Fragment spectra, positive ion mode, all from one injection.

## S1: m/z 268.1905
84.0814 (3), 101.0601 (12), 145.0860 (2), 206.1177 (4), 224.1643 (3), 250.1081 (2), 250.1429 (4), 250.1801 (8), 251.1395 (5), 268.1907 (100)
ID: Ion formula C15H26NO3+; adduct and structure open. Elutes at 2.8 min.

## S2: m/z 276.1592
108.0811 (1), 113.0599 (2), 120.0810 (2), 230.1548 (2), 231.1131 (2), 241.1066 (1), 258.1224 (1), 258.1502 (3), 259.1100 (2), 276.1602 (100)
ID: Ion formula C16H22NO3+; adduct and structure open. Elutes at 2.7 min.

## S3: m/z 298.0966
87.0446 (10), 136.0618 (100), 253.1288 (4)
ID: [M+H]+ of C11H15N5O3S: 5'-methylthioadenosine, CSCC1OC(n2cnc3c(N)ncnc32)C(O)C1O. Elutes at 2.5 min.
Ranked candidates for C11H15N5O3S [M+H]+: 5'-methylthioadenosine, CSCC1OC(n2cnc3c(N)ncnc32)C(O)C1O (0.92); something else (0.08)

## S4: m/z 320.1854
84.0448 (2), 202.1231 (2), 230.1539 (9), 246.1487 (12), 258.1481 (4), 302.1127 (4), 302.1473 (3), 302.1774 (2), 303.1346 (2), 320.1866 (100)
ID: Ion formula C18H26NO4+; adduct and structure open. Elutes at 2.8 min.

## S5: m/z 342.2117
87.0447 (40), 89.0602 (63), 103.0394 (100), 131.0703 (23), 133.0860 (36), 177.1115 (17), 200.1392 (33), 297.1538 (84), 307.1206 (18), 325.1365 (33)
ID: C14H32NO8+; most likely C14H28O8 as [M+NH4]+. No structure assigned. Elutes at 2.9 min.

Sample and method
Source given for the study: environmental samples
Instrument: Q Exactive
Preparation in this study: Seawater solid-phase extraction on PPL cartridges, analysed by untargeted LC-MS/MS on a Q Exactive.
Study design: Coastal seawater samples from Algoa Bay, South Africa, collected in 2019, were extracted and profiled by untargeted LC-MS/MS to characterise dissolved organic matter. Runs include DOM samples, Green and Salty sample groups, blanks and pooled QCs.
Material: coastal sea water DOM
Extract: PPL solid-phase extraction
Dataset: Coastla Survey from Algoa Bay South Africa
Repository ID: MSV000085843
